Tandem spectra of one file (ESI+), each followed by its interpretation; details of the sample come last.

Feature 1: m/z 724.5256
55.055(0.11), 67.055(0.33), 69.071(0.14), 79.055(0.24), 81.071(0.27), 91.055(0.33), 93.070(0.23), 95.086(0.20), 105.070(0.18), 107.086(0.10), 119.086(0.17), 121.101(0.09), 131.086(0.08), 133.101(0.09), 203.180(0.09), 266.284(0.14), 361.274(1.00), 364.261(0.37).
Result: Lipid PE O-36:5 (C41H74NO7P, [M+H]+); chains and positions are not fixed. Elutes at 233 s.
Peak assignments: 55.055: C4H7+; 67.055: C5H7+; 69.071: C5H9+; 79.055: C6H7+; 81.071: C6H9+; 91.055: C7H7+; 93.070: C7H9+; 95.086: C7H11+; 105.070: C8H9+; 107.086: C8H11+; 119.086: C9H11+; 121.101: C9H13+; 131.086: C10H11+; 133.101: C10H13+; 203.180: C15H23+; 266.284: C18H36N+; 361.274: C23H37O3+; 364.261: C18H39NO4P+

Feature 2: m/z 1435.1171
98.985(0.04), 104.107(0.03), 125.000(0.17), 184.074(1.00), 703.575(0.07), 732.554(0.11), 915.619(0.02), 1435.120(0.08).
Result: Not annotated. Elutes at 233 s.

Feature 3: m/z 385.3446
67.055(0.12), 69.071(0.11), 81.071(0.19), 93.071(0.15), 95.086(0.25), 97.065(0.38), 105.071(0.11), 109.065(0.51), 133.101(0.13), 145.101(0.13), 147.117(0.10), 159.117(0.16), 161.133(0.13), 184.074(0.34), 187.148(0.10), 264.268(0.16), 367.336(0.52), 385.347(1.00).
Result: The ion is best explained as C27H45O+. Elutes at 234 s.
Peak assignments: 67.055: C5H7+; 69.071: C5H9+; 81.071: C6H9+; 93.071: C7H9+; 95.086: C7H11+; 97.065: C6H9O+; 105.071: C8H9+; 109.065: C7H9O+; 133.101: C10H13+; 145.101: C11H13+; 147.117: C11H15+; 159.117: C12H15+; 161.133: C12H17+; 187.148: C14H19+; 367.336: C27H43+; 385.347: C27H45O+ (precursor)

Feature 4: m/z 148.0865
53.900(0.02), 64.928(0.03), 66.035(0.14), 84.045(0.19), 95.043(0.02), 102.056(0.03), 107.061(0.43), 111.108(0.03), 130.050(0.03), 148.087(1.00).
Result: Ion formula C8H10N3+; adduct and structure open. Elutes at 235 s.
Peak assignments: 66.035: C4H4N+; 107.061: C6H7N2+; 148.087: C8H10N3+ (precursor)

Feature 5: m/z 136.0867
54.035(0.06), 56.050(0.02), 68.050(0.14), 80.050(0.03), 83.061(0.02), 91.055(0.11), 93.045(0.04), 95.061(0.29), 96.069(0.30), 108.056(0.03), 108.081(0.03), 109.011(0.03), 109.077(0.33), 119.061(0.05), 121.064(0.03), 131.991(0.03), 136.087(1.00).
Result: Ion formula C7H10N3+; adduct and structure open. Elutes at 236 s.
Peak assignments: 54.035: C3H4N+; 56.050: C3H6N+; 68.050: C4H6N+; 80.050: C5H6N+; 83.061: C4H7N2+; 93.045: C5H5N2+; 95.061: C5H7N2+; 108.056: C5H6N3+; 109.077: C6H9N2+; 119.061: C7H7N2+; 136.087: C7H10N3+ (precursor)

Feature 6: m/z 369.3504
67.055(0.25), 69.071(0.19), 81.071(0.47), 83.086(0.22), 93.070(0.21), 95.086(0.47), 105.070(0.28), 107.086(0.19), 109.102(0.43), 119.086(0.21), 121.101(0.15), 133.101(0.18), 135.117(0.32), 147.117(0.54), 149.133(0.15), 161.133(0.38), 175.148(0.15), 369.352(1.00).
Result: Ion formula C27H45+; adduct and structure open. Likely class: Steroids and steroid derivatives. Elutes at 236 s.
Peak assignments: 67.055: C5H7+; 69.071: C5H9+; 81.071: C6H9+; 83.086: C6H11+; 93.070: C7H9+; 95.086: C7H11+; 105.070: C8H9+; 107.086: C8H11+; 109.102: C8H13+; 119.086: C9H11+; 121.101: C9H13+; 133.101: C10H13+; 135.117: C10H15+; 147.117: C11H15+; 149.133: C11H17+; 161.133: C12H17+; 175.148: C13H19+; 369.352: C27H45+ (precursor)

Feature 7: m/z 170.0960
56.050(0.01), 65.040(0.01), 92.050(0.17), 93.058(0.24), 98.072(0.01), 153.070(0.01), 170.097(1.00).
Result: Ion formula C12H12N+; adduct and structure open. Likely class: Benzene and substituted derivatives. Elutes at 238 s.
Peak assignments: 65.040: C5H5+; 92.050: C6H6N+; 93.058: C6H7N+•; 153.070: C12H9+; 170.097: C12H12N+ (precursor)

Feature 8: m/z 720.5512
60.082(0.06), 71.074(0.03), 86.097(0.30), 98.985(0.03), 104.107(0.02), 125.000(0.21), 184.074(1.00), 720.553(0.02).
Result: PC 31:0, C39H78NO8P, [M+H]+; phosphatidylcholine by its class-specific fragments. Elutes at 239 s.
Peak assignments: 60.082: C3H10N+; 86.097: C5H12N+; 125.000: C2H6O4P+; 184.074: C5H15NO4P+; 720.553: C39H79NO8P+ (precursor)

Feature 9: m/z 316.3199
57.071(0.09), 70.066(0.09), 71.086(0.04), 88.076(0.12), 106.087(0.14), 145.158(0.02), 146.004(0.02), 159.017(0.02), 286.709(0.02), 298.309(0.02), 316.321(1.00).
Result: Ion formula C19H42NO2+; adduct and structure open. Elutes at 239 s.
Peak assignments: 57.071: C4H9+; 71.086: C5H11+; 316.321: C19H42NO2+ (precursor)

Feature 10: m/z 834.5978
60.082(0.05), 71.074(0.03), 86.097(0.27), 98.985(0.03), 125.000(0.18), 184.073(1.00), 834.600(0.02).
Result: Lipid: PC 40:6 (C48H84NO8P, [M+H]+). Elutes at 240 s.
Peak assignments: 60.082: C3H10N+; 86.097: C5H12N+; 125.000: C2H6O4P+; 184.073: C5H15NO4P+; 834.600: C48H85NO8P+ (precursor)

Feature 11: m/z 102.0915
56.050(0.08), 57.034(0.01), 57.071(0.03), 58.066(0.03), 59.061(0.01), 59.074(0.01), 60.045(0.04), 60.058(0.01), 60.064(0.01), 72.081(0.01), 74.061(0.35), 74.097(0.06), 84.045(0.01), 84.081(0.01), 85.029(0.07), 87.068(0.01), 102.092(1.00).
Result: Ion formula C5H12NO+; adduct and structure open. Likely class: Carboxylic acids and derivatives. Elutes at 241 s.
Peak assignments: 56.050: C3H6N+; 57.071: C4H9+; 58.066: C3H8N+; 60.045: C2H6NO+; 74.061: C3H8NO+; 74.097: C4H12N+; 102.092: C5H12NO+ (precursor)

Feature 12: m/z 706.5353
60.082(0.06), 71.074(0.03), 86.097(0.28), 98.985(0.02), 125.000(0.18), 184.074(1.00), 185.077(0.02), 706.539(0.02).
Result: phosphatidylcholine; PC 30:0; C38H76NO8P; [M+H]+. Elutes at 241 s.
Peak assignments: 60.082: C3H10N+; 86.097: C5H12N+; 125.000: C2H6O4P+; 184.074: C5H15NO4P+; 706.539: C38H77NO8P+ (precursor)

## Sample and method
Organism: Mus musculus
MS platform: Q Exactive Plus
Preparation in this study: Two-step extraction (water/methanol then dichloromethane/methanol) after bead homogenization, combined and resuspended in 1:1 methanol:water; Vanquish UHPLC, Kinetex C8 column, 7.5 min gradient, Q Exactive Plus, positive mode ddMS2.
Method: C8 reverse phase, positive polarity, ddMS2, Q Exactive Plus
Health: influenza
Extract: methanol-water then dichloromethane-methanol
Treatment: influenza A virus infection
Material: lung tissue
Latitude and longitude as deposited: 35.19 N, 97.44 W
Data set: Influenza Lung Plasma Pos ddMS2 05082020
